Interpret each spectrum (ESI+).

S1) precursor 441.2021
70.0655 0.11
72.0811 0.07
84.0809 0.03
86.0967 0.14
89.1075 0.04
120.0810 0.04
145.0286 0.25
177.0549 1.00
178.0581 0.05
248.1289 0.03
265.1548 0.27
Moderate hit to Diferuloyl putrescine, COc1cc(C=CC(=O)NCCCCNC(=O)C=Cc2ccc(O)c(OC)c2)ccc1O; C24H28N2O6 as [M+H]+. The formula is firmer than the structure. Compound class: Phenols. tR 210 s.
Peaks: 145.0286: C9H5O2+ | 177.0549: C10H9O3+ | 248.1289: C14H18NO3+ | 265.1548: C14H21N2O3+

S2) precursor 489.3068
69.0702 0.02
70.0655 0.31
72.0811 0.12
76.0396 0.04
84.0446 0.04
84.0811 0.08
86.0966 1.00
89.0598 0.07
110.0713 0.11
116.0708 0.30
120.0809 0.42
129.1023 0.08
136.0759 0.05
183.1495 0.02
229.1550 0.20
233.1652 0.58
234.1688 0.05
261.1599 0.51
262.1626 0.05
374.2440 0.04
Likely formula C26H40N4O5 ([M+H]+, ion C26H41N4O5+). Class: Polypeptides. Confidence 0.97. tR 210 s.
Ranked candidates for C26H40N4O5 [M+H]+: CCC(C)C(N)C(=O)NC(Cc1ccccc1)C(=O)NC(C(=O)N1CCCC1C(=O)O)C(C)CC (in silico) (9%) | CCC(C)C(N)C(=O)NC(Cc1ccccc1)C(=O)NC(CC(C)C)C(=O)N1CCCC1C(=O)O (in silico) (3%) | CCC(C)C(NC(=O)C(Cc1ccccc1)NC(=O)C(N)CC(C)C)C(=O)N1CCCC1C(=O)O (in silico) (3%) | something else (85%)
Peaks: 70.0655: C4H8N+ | 72.0811: C4H10N+ | 84.0446: C4H6NO+ | 84.0811: C5H10N+ | 86.0966: C5H12N+ | 110.0713: C5H8N3+ | 116.0708: C5H10NO2+ | 120.0809: C8H10N+ | 129.1023: C6H13N2O+ | 136.0759: C8H10NO+ | 229.1550: C11H21N2O3+ | 233.1652: C14H21N2O+ | 261.1599: C15H21N2O2+

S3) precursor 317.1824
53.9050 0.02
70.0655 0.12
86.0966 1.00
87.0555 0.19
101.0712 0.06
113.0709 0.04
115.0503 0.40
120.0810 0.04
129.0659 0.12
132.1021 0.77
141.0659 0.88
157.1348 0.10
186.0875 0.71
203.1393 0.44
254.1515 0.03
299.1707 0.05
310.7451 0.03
Likely formula C13H24N4O5 ([M+H]+, ion C13H25N4O5+). Class: Polypeptides. Confidence 1.00. tR 199 s.
Peaks: 70.0655: C4H8N+ | 86.0966: C5H12N+ | 87.0555: C3H7N2O+ | 101.0712: C4H9N2O+ | 115.0503: C4H7N2O2+ | 129.0659: C5H9N2O2+ | 132.1021: C6H14NO2+ | 141.0659: C6H9N2O2+ | 186.0875: C7H12N3O3+ | 203.1393: C9H19N2O3+ | 299.1707: C13H23N4O4+ (loss of H2O)

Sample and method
Organism: Mus musculus
Mass spectrometer: Q Exactive
Extract: methanol-water (1:1)
Method: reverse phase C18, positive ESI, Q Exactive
Title: ABX 3D Mouse Plates 1-16
MassIVE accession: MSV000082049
